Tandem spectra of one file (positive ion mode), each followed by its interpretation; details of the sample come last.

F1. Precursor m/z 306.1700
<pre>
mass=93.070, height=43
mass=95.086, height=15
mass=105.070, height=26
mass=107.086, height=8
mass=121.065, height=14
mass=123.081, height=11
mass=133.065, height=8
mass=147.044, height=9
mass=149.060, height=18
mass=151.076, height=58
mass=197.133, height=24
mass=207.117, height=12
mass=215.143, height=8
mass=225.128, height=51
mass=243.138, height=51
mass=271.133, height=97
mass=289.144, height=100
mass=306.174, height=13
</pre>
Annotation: Ion C17H24NO4+, likely [M+NH4]+ of C17H20O4; structure open. Retention time: 8.1 min.
Annotated peaks: 93.070 C7H9+ | 95.086 C7H11+ | 105.070 C8H9+ | 107.086 C8H11+ (C9H13NO4 lost) | 121.065 C8H9O+ (C9H15NO3 lost) | 123.081 C8H11O+ (C9H13NO3 lost) | 133.065 C9H9O+ (C8H15NO3 lost) | 147.044 C9H7O2+ (C8H17NO2 lost) | 149.060 C9H9O2+ (C8H15NO2 lost) | 151.076 C9H11O2+ (C8H13NO2 lost) | 197.133 C15H17+ (C2H7NO4 lost) | 207.117 C16H15+ (CH9NO4 lost) | 215.143 C15H19O+ (C2H5NO3 lost) | 225.128 C16H17O+ (CH7NO3 lost) | 243.138 C16H19O2+ (CH5NO2 lost) | 271.133 C17H19O3+ (H2O + NH3 lost) | 289.144 C17H21O4+ (NH3 lost) | 306.174 C17H24NO4+ precursor

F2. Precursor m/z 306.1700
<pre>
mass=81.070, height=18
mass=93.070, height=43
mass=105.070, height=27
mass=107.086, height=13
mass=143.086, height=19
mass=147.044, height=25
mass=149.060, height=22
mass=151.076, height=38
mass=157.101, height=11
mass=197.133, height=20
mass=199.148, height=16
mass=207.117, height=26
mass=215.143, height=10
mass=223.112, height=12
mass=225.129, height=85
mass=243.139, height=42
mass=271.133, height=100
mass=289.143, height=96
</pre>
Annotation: Ion C17H24NO4+, likely [M+NH4]+ of C17H20O4; structure open. Retention time: 8.0 min.
Annotated peaks: 81.070 C6H9+ | 93.070 C7H9+ | 105.070 C8H9+ | 107.086 C8H11+ (C9H13NO4 lost) | 143.086 C11H11+ (C6H13NO4 lost) | 147.044 C9H7O2+ (C8H17NO2 lost) | 149.060 C9H9O2+ (C8H15NO2 lost) | 151.076 C9H11O2+ (C8H13NO2 lost) | 157.101 C12H13+ (C5H11NO4 lost) | 197.133 C15H17+ (C2H7NO4 lost) | 199.148 C15H19+ (C2H5NO4 lost) | 207.117 C16H15+ (CH9NO4 lost) | 215.143 C15H19O+ (C2H5NO3 lost) | 223.112 C16H15O+ (CH9NO3 lost) | 225.129 C16H17O+ (CH7NO3 lost) | 243.139 C16H19O2+ (CH5NO2 lost) | 271.133 C17H19O3+ (H2O + NH3 lost) | 289.143 C17H21O4+ (NH3 lost)

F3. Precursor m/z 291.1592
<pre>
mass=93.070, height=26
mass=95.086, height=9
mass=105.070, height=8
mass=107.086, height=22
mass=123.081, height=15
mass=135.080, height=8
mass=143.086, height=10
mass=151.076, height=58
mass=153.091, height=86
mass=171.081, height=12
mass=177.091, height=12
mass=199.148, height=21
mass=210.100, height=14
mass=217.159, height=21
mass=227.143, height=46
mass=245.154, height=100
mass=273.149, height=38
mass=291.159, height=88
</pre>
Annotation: Ion formula C17H23O4+; adduct and structure open. Retention time: 8.2 min.
Annotated peaks: 93.070 C7H9+ (C10H14O4 lost) | 95.086 C7H11+ (C10H12O4 lost) | 105.070 C8H9+ (C9H14O4 lost) | 107.086 C8H11+ (C9H12O4 lost) | 123.081 C8H11O+ (C9H12O3 lost) | 135.080 C9H11O+ (C8H12O3 lost) | 143.086 C11H11+ (C6H12O4 lost) | 151.076 C9H11O2+ (C8H12O2 lost) | 153.091 C9H13O2+ (C8H10O2 lost) | 171.081 C12H11O+ (C5H12O3 lost) | 177.091 C11H13O2+ (C6H10O2 lost) | 199.148 C15H19+ (C2H4O4 lost) | 217.159 C15H21O+ (C2H2O3 lost) | 227.143 C16H19O+ (CH2O2 + H2O lost) | 245.154 C16H21O2+ (CH2O2 lost) | 273.149 C17H21O3+ (H2O lost) | 291.159 C17H23O4+ precursor

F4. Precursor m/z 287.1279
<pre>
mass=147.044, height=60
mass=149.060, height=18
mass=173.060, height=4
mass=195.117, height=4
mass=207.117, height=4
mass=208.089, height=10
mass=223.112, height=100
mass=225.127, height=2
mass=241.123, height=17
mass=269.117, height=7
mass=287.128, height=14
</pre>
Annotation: Ion formula C17H19O4+; adduct and structure open. Retention time: 8.0 min.
Annotated peaks: 147.044 C9H7O2+ (C8H12O2 lost) | 149.060 C9H9O2+ (C8H10O2 lost) | 223.112 C16H15O+ (CH2O2 + H2O lost) | 241.123 C16H17O2+ (CH2O2 lost) | 269.117 C17H17O3+ (H2O lost) | 287.128 C17H19O4+ precursor

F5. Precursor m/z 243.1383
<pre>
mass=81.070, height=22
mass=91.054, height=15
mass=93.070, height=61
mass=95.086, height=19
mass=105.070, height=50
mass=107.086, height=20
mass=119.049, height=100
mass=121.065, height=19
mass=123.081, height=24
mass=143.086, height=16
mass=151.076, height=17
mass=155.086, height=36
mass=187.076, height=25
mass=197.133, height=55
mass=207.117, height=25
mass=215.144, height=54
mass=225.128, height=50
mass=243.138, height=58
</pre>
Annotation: Ion formula C16H19O2+; adduct and structure open. Retention time: 7.7 min.
Annotated peaks: 81.070 C6H9+ (C10H10O2 lost) | 91.054 C7H7+ (C9H12O2 lost) | 93.070 C7H9+ (C9H10O2 lost) | 95.086 C7H11+ (C9H8O2 lost) | 105.070 C8H9+ (C8H10O2 lost) | 107.086 C8H11+ (C8H8O2 lost) | 119.049 C8H7O+ (C8H12O lost) | 121.065 C8H9O+ (C8H10O lost) | 123.081 C8H11O+ (C8H8O lost) | 143.086 C11H11+ (C5H8O2 lost) | 151.076 C9H11O2+ (C7H8 lost) | 155.086 C12H11+ (C4H8O2 lost) | 187.076 C12H11O2+ (C4H8 lost) | 197.133 C15H17+ (CH2O2 lost) | 207.117 C16H15+ (2 H2O lost) | 215.144 C15H19O+ (CO lost) | 225.128 C16H17O+ (H2O lost) | 243.138 C16H19O2+ precursor

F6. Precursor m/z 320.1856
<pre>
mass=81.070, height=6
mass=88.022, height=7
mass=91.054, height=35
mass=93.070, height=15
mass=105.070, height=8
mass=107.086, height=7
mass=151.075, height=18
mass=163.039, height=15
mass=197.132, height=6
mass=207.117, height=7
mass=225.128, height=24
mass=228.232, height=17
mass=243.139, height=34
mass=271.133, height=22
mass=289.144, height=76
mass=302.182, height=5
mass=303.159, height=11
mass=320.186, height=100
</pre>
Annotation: Ion formula C18H26NO4+; adduct and structure open. Retention time: 7.8 min.
Annotated peaks: 81.070 C6H9+ | 91.054 C7H7+ | 93.070 C7H9+ | 105.070 C8H9+ | 107.086 C8H11+ | 151.075 C9H11O2+ (C9H15NO2 lost) | 163.039 C9H7O3+ (C9H19NO lost) | 197.132 C15H17+ (C3H9NO4 lost) | 207.117 C16H15+ (C2H11NO4 lost) | 225.128 C16H17O+ (C2H9NO3 lost) | 243.139 C16H19O2+ (C2H7NO2 lost) | 271.133 C17H19O3+ (CH7NO lost) | 289.144 C17H21O4+ (CH5N lost) | 303.159 C18H23O4+ (NH3 lost) | 320.186 C18H26NO4+ precursor

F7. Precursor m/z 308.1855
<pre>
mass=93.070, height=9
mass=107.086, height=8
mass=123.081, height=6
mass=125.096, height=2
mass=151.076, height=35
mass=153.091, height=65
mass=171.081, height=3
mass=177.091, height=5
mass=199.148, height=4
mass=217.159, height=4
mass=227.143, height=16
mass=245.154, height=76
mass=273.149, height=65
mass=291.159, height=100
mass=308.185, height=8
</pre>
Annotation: Ion C17H26NO4+, likely [M+NH4]+ of C17H22O4; structure open. Retention time: 8.1 min.
Annotated peaks: 93.070 C7H9+ | 107.086 C8H11+ | 123.081 C8H11O+ (C9H15NO3 lost) | 151.076 C9H11O2+ (C8H15NO2 lost) | 153.091 C9H13O2+ (C8H13NO2 lost) | 177.091 C11H13O2+ (C6H13NO2 lost) | 217.159 C15H21O+ (C2H5NO3 lost) | 227.143 C16H19O+ (CH7NO3 lost) | 245.154 C16H21O2+ (CH5NO2 lost) | 273.149 C17H21O3+ (H2O + NH3 lost) | 291.159 C17H23O4+ (NH3 lost) | 308.185 C17H26NO4+ precursor

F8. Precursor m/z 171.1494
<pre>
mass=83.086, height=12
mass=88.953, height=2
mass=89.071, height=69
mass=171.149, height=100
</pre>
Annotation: Ion C9H19N2O+, likely [M+H]+ of C9H18N2O; structure open. Retention time: 7.9 min.
Chance of each structure for C9H18N2O [M+H]+: 2-amino-N-cyclohexylpropanamide, CC(N)C(=O)NC1CCCCC1 0.08 | 2-(methylamino)-N-(1-methylcyclopentyl)acetamide, CNCC(=O)NC1(C)CCCC1 0.04 | 1-Cyclohexyl-3-ethylurea, CCNC(=O)NC1CCCCC1 0.04 | other 0.84
Annotated peaks: 83.086 C6H11+ (C3H8N2O lost) | 89.071 C3H9N2O+ (C6H10 lost) | 171.149 C9H19N2O+ precursor

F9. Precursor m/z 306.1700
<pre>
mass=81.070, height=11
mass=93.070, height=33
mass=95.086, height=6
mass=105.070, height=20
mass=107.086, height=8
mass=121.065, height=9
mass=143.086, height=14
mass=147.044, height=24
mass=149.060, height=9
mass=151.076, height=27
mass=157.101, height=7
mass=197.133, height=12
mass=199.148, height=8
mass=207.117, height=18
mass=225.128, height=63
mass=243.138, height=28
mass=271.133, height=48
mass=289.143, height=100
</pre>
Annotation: Ion C17H24NO4+, likely [M+NH4]+ of C17H20O4; structure open. Retention time: 7.9 min.
Annotated peaks: 81.070 C6H9+ | 93.070 C7H9+ | 95.086 C7H11+ | 105.070 C8H9+ | 107.086 C8H11+ (C9H13NO4 lost) | 121.065 C8H9O+ (C9H15NO3 lost) | 143.086 C11H11+ (C6H13NO4 lost) | 147.044 C9H7O2+ (C8H17NO2 lost) | 149.060 C9H9O2+ (C8H15NO2 lost) | 151.076 C9H11O2+ (C8H13NO2 lost) | 157.101 C12H13+ (C5H11NO4 lost) | 197.133 C15H17+ (C2H7NO4 lost) | 199.148 C15H19+ (C2H5NO4 lost) | 207.117 C16H15+ (CH9NO4 lost) | 225.128 C16H17O+ (CH7NO3 lost) | 243.138 C16H19O2+ (CH5NO2 lost) | 271.133 C17H19O3+ (H2O + NH3 lost) | 289.143 C17H21O4+ (NH3 lost)

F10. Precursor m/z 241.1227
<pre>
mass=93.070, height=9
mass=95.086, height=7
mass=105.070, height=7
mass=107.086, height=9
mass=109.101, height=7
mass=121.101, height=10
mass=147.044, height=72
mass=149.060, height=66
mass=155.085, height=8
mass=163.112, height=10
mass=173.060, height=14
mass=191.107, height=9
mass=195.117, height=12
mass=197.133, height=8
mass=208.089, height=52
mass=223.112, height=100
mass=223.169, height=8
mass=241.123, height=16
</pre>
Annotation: Ion formula C16H17O2+; adduct and structure open. Retention time: 8.3 min.
Annotated peaks: 93.070 C7H9+ (C9H8O2 lost) | 95.086 C7H11+ (C9H6O2 lost) | 105.070 C8H9+ (C8H8O2 lost) | 107.086 C8H11+ (C8H6O2 lost) | 109.101 C8H13+ (C8H4O2 lost) | 121.101 C9H13+ (C7H4O2 lost) | 147.044 C9H7O2+ (C7H10 lost) | 149.060 C9H9O2+ (C7H8 lost) | 155.085 C12H11+ (C4H6O2 lost) | 173.060 C11H9O2+ (C5H8 lost) | 191.107 C12H15O2+ (C4H2 lost) | 195.117 C15H15+ (CH2O2 lost) | 197.133 C15H17+ (CO2 lost) | 208.089 C15H12O+• | 223.112 C16H15O+ (H2O lost) | 241.123 C16H17O2+ precursor

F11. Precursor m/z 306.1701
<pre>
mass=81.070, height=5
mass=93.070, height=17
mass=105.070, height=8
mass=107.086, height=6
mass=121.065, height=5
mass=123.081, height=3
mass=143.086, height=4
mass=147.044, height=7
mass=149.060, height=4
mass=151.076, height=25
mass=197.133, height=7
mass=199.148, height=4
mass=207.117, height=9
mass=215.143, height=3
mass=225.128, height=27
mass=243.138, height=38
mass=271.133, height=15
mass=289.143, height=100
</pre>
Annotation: Ion formula C17H24NO4+; adduct and structure open. Retention time: 7.7 min.
Annotated peaks: 81.070 C6H9+ | 93.070 C7H9+ | 105.070 C8H9+ | 107.086 C8H11+ (C9H13NO4 lost) | 121.065 C8H9O+ (C9H15NO3 lost) | 147.044 C9H7O2+ (C8H17NO2 lost) | 149.060 C9H9O2+ (C8H15NO2 lost) | 151.076 C9H11O2+ (C8H13NO2 lost) | 197.133 C15H17+ (C2H7NO4 lost) | 199.148 C15H19+ (C2H5NO4 lost) | 207.117 C16H15+ (CH9NO4 lost) | 225.128 C16H17O+ (CH7NO3 lost) | 243.138 C16H19O2+ (CH5NO2 lost) | 271.133 C17H19O3+ (H2O + NH3 lost) | 289.143 C17H21O4+ (NH3 lost)

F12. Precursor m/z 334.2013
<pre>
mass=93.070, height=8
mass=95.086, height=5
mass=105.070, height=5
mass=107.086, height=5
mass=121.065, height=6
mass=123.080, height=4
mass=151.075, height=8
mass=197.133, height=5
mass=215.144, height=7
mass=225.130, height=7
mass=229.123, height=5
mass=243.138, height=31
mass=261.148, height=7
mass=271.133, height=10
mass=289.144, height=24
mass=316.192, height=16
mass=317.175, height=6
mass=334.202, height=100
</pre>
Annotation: Ion formula C19H28NO4+; adduct and structure open. Retention time: 7.8 min.
Annotated peaks: 93.070 C7H9+ | 95.086 C7H11+ | 105.070 C8H9+ | 107.086 C8H11+ | 121.065 C8H9O+ | 123.080 C8H11O+ | 151.075 C9H11O2+ (C10H17NO2 lost) | 197.133 C15H17+ (C4H11NO4 lost) | 215.144 C15H19O+ (C4H9NO3 lost) | 229.123 C15H17O2+ (C4H11NO2 lost) | 243.138 C16H19O2+ (C3H9NO2 lost) | 271.133 C17H19O3+ (C2H9NO lost) | 289.144 C17H21O4+ (C2H7N lost) | 316.192 C19H26NO3+ (H2O lost) | 317.175 C19H25O4+ (NH3 lost) | 334.202 C19H28NO4+ precursor

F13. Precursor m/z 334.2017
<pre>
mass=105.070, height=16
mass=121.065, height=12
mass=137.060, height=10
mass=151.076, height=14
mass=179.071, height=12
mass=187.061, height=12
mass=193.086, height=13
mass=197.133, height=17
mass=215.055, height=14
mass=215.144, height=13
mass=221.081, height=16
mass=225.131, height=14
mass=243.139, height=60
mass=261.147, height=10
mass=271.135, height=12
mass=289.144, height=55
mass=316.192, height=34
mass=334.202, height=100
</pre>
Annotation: Ion formula C19H28NO4+; adduct and structure open. Retention time: 7.7 min.
Annotated peaks: 105.070 C8H9+ | 121.065 C8H9O+ | 137.060 C8H9O2+ (C11H19NO2 lost) | 151.076 C9H11O2+ (C10H17NO2 lost) | 179.071 C10H11O3+ (C9H17NO lost) | 193.086 C11H13O3+ (C8H15NO lost) | 197.133 C15H17+ (C4H11NO4 lost) | 215.144 C15H19O+ (C4H9NO3 lost) | 221.081 C12H13O4+ (C7H15N lost) | 243.139 C16H19O2+ (C3H9NO2 lost) | 289.144 C17H21O4+ (C2H7N lost) | 316.192 C19H26NO3+ (H2O lost) | 334.202 C19H28NO4+ precursor

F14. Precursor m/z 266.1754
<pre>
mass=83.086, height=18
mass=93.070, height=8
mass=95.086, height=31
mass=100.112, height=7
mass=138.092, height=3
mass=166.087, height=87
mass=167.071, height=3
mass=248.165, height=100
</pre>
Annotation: Ion formula C15H24NO3+; adduct and structure open. Retention time: 7.7 min.
Annotated peaks: 83.086 C6H11+ (C9H13NO3 lost) | 93.070 C7H9+ (C8H15NO3 lost) | 95.086 C7H11+ (C8H13NO3 lost) | 100.112 C6H14N+ (C9H10O3 lost) | 166.087 C9H12NO2+ (C6H12O lost) | 248.165 C15H22NO2+ (H2O lost)

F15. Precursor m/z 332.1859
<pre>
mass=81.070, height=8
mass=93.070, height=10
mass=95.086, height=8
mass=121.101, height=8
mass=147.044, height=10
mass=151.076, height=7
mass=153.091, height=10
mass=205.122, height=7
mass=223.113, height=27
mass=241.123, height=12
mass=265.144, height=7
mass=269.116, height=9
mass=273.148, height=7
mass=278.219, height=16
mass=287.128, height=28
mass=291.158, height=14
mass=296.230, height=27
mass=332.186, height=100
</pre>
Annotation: Ion formula C19H26NO4+; adduct and structure open. Retention time: 8.1 min.
Annotated peaks: 81.070 C6H9+ | 93.070 C7H9+ | 95.086 C7H11+ | 121.101 C9H13+ | 147.044 C9H7O2+ (C10H19NO2 lost) | 151.076 C9H11O2+ (C10H15NO2 lost) | 153.091 C9H13O2+ (C10H13NO2 lost) | 205.122 C13H17O2+ (C6H9NO2 lost) | 223.113 C16H15O+ (C3H11NO3 lost) | 241.123 C16H17O2+ (C3H9NO2 lost) | 265.144 C15H21O4+ (C4H5N lost) | 287.128 C17H19O4+ (C2H7N lost) | 332.186 C19H26NO4+ precursor

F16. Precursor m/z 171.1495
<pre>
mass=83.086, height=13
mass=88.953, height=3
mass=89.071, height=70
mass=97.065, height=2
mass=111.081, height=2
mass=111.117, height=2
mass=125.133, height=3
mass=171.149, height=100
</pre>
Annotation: Ion C9H19N2O+, likely [M+H]+ of C9H18N2O; structure open. Retention time: 7.8 min.
Annotated peaks: 83.086 C6H11+ (C3H8N2O lost) | 89.071 C3H9N2O+ (C6H10 lost) | 171.149 C9H19N2O+ precursor

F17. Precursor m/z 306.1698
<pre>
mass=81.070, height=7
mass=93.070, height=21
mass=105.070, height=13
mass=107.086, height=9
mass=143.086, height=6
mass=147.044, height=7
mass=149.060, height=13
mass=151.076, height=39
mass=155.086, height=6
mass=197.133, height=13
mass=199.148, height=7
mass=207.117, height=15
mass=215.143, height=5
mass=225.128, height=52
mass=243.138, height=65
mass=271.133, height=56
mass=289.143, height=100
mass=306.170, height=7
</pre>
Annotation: Ion formula C17H24NO4+; adduct and structure open. Retention time: 7.8 min.
Annotated peaks: 81.070 C6H9+ | 93.070 C7H9+ | 105.070 C8H9+ | 107.086 C8H11+ (C9H13NO4 lost) | 143.086 C11H11+ (C6H13NO4 lost) | 147.044 C9H7O2+ (C8H17NO2 lost) | 149.060 C9H9O2+ (C8H15NO2 lost) | 151.076 C9H11O2+ (C8H13NO2 lost) | 155.086 C12H11+ (C5H13NO4 lost) | 197.133 C15H17+ (C2H7NO4 lost) | 199.148 C15H19+ (C2H5NO4 lost) | 207.117 C16H15+ (CH9NO4 lost) | 215.143 C15H19O+ (C2H5NO3 lost) | 225.128 C16H17O+ (CH7NO3 lost) | 243.138 C16H19O2+ (CH5NO2 lost) | 271.133 C17H19O3+ (H2O + NH3 lost) | 289.143 C17H21O4+ (NH3 lost) | 306.170 C17H24NO4+ precursor

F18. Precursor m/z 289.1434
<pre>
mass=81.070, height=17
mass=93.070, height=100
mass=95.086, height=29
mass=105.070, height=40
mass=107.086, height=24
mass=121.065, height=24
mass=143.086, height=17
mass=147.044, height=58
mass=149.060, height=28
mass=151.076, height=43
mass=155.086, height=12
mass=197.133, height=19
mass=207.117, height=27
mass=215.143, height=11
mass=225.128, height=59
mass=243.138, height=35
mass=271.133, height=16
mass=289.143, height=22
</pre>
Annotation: Ion formula C17H21O4+; adduct and structure open. Retention time: 8.3 min.
Annotated peaks: 81.070 C6H9+ | 93.070 C7H9+ (C10H12O4 lost) | 95.086 C7H11+ (C10H10O4 lost) | 105.070 C8H9+ (C9H12O4 lost) | 107.086 C8H11+ (C9H10O4 lost) | 121.065 C8H9O+ (C9H12O3 lost) | 143.086 C11H11+ (C6H10O4 lost) | 147.044 C9H7O2+ (C8H14O2 lost) | 149.060 C9H9O2+ (C8H12O2 lost) | 151.076 C9H11O2+ (C8H10O2 lost) | 155.086 C12H11+ (C5H10O4 lost) | 197.133 C15H17+ (C2H4O4 lost) | 207.117 C16H15+ (CH6O4 lost) | 215.143 C15H19O+ (C2H2O3 lost) | 225.128 C16H17O+ (CH2O2 + H2O lost) | 243.138 C16H19O2+ (CH2O2 lost) | 271.133 C17H19O3+ (H2O lost) | 289.143 C17H21O4+ precursor

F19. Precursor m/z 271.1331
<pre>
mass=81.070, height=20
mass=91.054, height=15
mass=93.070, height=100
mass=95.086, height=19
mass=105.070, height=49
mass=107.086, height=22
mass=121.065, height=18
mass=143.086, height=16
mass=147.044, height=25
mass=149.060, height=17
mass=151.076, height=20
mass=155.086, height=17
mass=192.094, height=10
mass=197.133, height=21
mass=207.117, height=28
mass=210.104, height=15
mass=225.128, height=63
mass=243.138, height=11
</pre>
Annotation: Ion formula C17H19O3+; adduct and structure open. Retention time: 8.1 min.
Annotated peaks: 81.070 C6H9+ (C11H10O3 lost) | 91.054 C7H7+ (C10H12O3 lost) | 93.070 C7H9+ (C10H10O3 lost) | 95.086 C7H11+ (C10H8O3 lost) | 105.070 C8H9+ (C9H10O3 lost) | 107.086 C8H11+ (C9H8O3 lost) | 121.065 C8H9O+ (C9H10O2 lost) | 143.086 C11H11+ (C6H8O3 lost) | 147.044 C9H7O2+ (C8H12O lost) | 149.060 C9H9O2+ (C8H10O lost) | 151.076 C9H11O2+ (C8H8O lost) | 155.086 C12H11+ (C5H8O3 lost) | 192.094 C15H12+• | 197.133 C15H17+ (C2H2O3 lost) | 207.117 C16H15+ (CH2O2 + H2O lost) | 210.104 C15H14O+• | 225.128 C16H17O+ (CH2O2 lost) | 243.138 C16H19O2+ (CO lost)

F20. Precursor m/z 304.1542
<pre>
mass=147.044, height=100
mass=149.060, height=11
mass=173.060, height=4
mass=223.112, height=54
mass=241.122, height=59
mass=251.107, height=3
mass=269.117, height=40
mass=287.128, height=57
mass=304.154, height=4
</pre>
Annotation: Ion formula C17H22NO4+; adduct and structure open. Retention time: 8.4 min.
Annotated peaks: 147.044 C9H7O2+ (C8H15NO2 lost) | 149.060 C9H9O2+ (C8H13NO2 lost) | 173.060 C11H9O2+ (C6H13NO2 lost) | 223.112 C16H15O+ (CH7NO3 lost) | 241.122 C16H17O2+ (CH5NO2 lost) | 269.117 C17H17O3+ (H2O + NH3 lost) | 287.128 C17H19O4+ (NH3 lost) | 304.154 C17H22NO4+ precursor

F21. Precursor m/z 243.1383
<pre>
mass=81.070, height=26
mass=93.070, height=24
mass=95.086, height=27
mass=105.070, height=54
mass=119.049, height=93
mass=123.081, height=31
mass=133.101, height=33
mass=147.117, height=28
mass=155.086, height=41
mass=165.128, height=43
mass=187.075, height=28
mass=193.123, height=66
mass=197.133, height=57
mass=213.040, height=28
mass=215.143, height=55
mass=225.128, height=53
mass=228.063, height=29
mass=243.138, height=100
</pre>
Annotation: Ion formula C16H19O2+; adduct and structure open. Retention time: 8.0 min.
Annotated peaks: 81.070 C6H9+ (C10H10O2 lost) | 93.070 C7H9+ (C9H10O2 lost) | 95.086 C7H11+ (C9H8O2 lost) | 105.070 C8H9+ (C8H10O2 lost) | 119.049 C8H7O+ (C8H12O lost) | 123.081 C8H11O+ (C8H8O lost) | 133.101 C10H13+ (C6H6O2 lost) | 147.117 C11H15+ (C5H4O2 lost) | 155.086 C12H11+ (C4H8O2 lost) | 187.075 C12H11O2+ (C4H8 lost) | 193.123 C12H17O2+ (C4H2 lost) | 197.133 C15H17+ (CH2O2 lost) | 215.143 C15H19O+ (CO lost) | 225.128 C16H17O+ (H2O lost) | 243.138 C16H19O2+ precursor

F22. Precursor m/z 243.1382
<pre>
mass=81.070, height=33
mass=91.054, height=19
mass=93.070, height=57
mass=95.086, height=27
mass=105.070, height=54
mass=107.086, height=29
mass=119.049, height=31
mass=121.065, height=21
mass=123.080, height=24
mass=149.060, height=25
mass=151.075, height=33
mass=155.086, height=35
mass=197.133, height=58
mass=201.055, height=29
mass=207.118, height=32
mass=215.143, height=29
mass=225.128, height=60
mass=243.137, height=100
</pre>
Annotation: Ion formula C16H19O2+; adduct and structure open. Retention time: 7.9 min.
Annotated peaks: 81.070 C6H9+ (C10H10O2 lost) | 91.054 C7H7+ (C9H12O2 lost) | 93.070 C7H9+ (C9H10O2 lost) | 95.086 C7H11+ (C9H8O2 lost) | 105.070 C8H9+ (C8H10O2 lost) | 107.086 C8H11+ (C8H8O2 lost) | 119.049 C8H7O+ (C8H12O lost) | 121.065 C8H9O+ (C8H10O lost) | 123.080 C8H11O+ (C8H8O lost) | 149.060 C9H9O2+ (C7H10 lost) | 151.075 C9H11O2+ (C7H8 lost) | 155.086 C12H11+ (C4H8O2 lost) | 197.133 C15H17+ (CH2O2 lost) | 207.118 C16H15+ (2 H2O lost) | 215.143 C15H19O+ (CO lost) | 225.128 C16H17O+ (H2O lost) | 243.137 C16H19O2+ precursor

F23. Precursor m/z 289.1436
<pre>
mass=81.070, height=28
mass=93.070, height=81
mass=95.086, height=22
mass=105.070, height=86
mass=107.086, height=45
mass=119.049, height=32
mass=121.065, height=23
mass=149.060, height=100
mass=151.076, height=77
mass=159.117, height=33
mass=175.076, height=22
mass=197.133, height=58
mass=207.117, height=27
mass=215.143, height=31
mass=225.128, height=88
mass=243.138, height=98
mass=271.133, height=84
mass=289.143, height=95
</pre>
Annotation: Ion formula C17H21O4+; adduct and structure open. Retention time: 7.6 min.
Annotated peaks: 81.070 C6H9+ | 93.070 C7H9+ (C10H12O4 lost) | 95.086 C7H11+ (C10H10O4 lost) | 105.070 C8H9+ (C9H12O4 lost) | 107.086 C8H11+ (C9H10O4 lost) | 119.049 C8H7O+ (C9H14O3 lost) | 121.065 C8H9O+ (C9H12O3 lost) | 149.060 C9H9O2+ (C8H12O2 lost) | 151.076 C9H11O2+ (C8H10O2 lost) | 159.117 C12H15+ (C5H6O4 lost) | 175.076 C11H11O2+ (C6H10O2 lost) | 197.133 C15H17+ (C2H4O4 lost) | 207.117 C16H15+ (CH6O4 lost) | 215.143 C15H19O+ (C2H2O3 lost) | 225.128 C16H17O+ (CH2O2 + H2O lost) | 243.138 C16H19O2+ (CH2O2 lost) | 271.133 C17H19O3+ (H2O lost) | 289.143 C17H21O4+ precursor

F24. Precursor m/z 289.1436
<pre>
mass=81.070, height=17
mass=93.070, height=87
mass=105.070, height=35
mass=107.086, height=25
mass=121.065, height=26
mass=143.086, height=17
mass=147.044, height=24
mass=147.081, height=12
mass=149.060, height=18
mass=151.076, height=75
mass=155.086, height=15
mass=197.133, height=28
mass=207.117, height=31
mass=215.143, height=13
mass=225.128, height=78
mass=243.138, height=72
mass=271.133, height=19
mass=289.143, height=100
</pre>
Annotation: Ion formula C17H21O4+; adduct and structure open. Retention time: 7.7 min.
Annotated peaks: 81.070 C6H9+ | 93.070 C7H9+ (C10H12O4 lost) | 105.070 C8H9+ (C9H12O4 lost) | 107.086 C8H11+ (C9H10O4 lost) | 121.065 C8H9O+ (C9H12O3 lost) | 143.086 C11H11+ (C6H10O4 lost) | 147.044 C9H7O2+ (C8H14O2 lost) | 147.081 C10H11O+ (C7H10O3 lost) | 149.060 C9H9O2+ (C8H12O2 lost) | 151.076 C9H11O2+ (C8H10O2 lost) | 155.086 C12H11+ (C5H10O4 lost) | 197.133 C15H17+ (C2H4O4 lost) | 207.117 C16H15+ (CH6O4 lost) | 215.143 C15H19O+ (C2H2O3 lost) | 225.128 C16H17O+ (CH2O2 + H2O lost) | 243.138 C16H19O2+ (CH2O2 lost) | 271.133 C17H19O3+ (H2O lost) | 289.143 C17H21O4+ precursor

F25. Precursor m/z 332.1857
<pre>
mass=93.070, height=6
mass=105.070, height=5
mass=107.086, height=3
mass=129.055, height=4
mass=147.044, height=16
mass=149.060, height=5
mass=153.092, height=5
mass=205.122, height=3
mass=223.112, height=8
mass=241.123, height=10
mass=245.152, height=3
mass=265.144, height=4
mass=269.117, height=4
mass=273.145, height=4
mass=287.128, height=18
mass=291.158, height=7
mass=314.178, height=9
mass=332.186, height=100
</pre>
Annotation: Ion formula probably C19H26NO4+. Retention time: 8.4 min.
Annotated peaks: 93.070 C7H9+ | 105.070 C8H9+ | 107.086 C8H11+ | 129.055 C6H9O3+ | 147.044 C9H7O2+ (C10H19NO2 lost) | 149.060 C9H9O2+ (C10H17NO2 lost) | 153.092 C9H13O2+ (C10H13NO2 lost) | 205.122 C13H17O2+ (C6H9NO2 lost) | 223.112 C16H15O+ (C3H11NO3 lost) | 241.123 C16H17O2+ (C3H9NO2 lost) | 265.144 C15H21O4+ (C4H5N lost) | 269.117 C17H17O3+ (C2H9NO lost) | 287.128 C17H19O4+ (C2H7N lost) | 332.186 C19H26NO4+ precursor

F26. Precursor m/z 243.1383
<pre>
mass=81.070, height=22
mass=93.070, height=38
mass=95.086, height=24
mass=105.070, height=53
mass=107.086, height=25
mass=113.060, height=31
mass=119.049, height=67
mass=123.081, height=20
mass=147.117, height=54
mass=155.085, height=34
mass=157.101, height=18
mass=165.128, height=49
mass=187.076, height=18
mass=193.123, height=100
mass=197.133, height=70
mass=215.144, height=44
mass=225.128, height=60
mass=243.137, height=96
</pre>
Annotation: Ion formula C16H19O2+; adduct and structure open. Retention time: 8.2 min.
Annotated peaks: 81.070 C6H9+ (C10H10O2 lost) | 93.070 C7H9+ (C9H10O2 lost) | 95.086 C7H11+ (C9H8O2 lost) | 105.070 C8H9+ (C8H10O2 lost) | 107.086 C8H11+ (C8H8O2 lost) | 113.060 C6H9O2+ (C10H10 lost) | 119.049 C8H7O+ (C8H12O lost) | 123.081 C8H11O+ (C8H8O lost) | 147.117 C11H15+ (C5H4O2 lost) | 155.085 C12H11+ (C4H8O2 lost) | 157.101 C12H13+ (C4H6O2 lost) | 187.076 C12H11O2+ (C4H8 lost) | 193.123 C12H17O2+ (C4H2 lost) | 197.133 C15H17+ (CH2O2 lost) | 215.144 C15H19O+ (CO lost) | 225.128 C16H17O+ (H2O lost) | 243.137 C16H19O2+ precursor

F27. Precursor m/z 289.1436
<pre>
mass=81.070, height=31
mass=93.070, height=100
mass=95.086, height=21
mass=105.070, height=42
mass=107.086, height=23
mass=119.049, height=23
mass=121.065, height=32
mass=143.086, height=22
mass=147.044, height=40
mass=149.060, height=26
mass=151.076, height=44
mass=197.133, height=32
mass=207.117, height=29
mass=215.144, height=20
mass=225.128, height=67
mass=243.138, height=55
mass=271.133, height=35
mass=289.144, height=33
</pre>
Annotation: Ion formula C17H21O4+; adduct and structure open. Retention time: 8.0 min.
Annotated peaks: 81.070 C6H9+ | 93.070 C7H9+ (C10H12O4 lost) | 95.086 C7H11+ (C10H10O4 lost) | 105.070 C8H9+ (C9H12O4 lost) | 107.086 C8H11+ (C9H10O4 lost) | 119.049 C8H7O+ (C9H14O3 lost) | 121.065 C8H9O+ (C9H12O3 lost) | 143.086 C11H11+ (C6H10O4 lost) | 147.044 C9H7O2+ (C8H14O2 lost) | 149.060 C9H9O2+ (C8H12O2 lost) | 151.076 C9H11O2+ (C8H10O2 lost) | 197.133 C15H17+ (C2H4O4 lost) | 207.117 C16H15+ (CH6O4 lost) | 215.144 C15H19O+ (C2H2O3 lost) | 225.128 C16H17O+ (CH2O2 + H2O lost) | 243.138 C16H19O2+ (CH2O2 lost) | 271.133 C17H19O3+ (H2O lost) | 289.144 C17H21O4+ precursor

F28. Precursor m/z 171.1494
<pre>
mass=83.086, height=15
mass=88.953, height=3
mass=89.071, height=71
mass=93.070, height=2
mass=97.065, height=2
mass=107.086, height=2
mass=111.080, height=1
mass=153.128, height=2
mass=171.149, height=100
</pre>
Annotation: Ion C9H19N2O+, likely [M+H]+ of C9H18N2O; structure open. Retention time: 8.3 min.
Annotated peaks: 83.086 C6H11+ (C3H8N2O lost) | 89.071 C3H9N2O+ (C6H10 lost) | 171.149 C9H19N2O+ precursor

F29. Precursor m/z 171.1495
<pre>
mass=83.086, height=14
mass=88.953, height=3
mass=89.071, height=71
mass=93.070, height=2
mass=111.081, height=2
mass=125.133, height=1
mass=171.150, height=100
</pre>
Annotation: Ion C9H19N2O+, likely [M+H]+ of C9H18N2O; structure open. Retention time: 8.0 min.
Annotated peaks: 83.086 C6H11+ (C3H8N2O lost) | 89.071 C3H9N2O+ (C6H10 lost) | 171.150 C9H19N2O+ precursor

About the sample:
Source given for the study: environmental samples
Mass spectrometer: Q Exactive
Setting: coral reef, Moorea
Material: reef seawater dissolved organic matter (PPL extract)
Extract: solid-phase extraction (PPL)
Dataset: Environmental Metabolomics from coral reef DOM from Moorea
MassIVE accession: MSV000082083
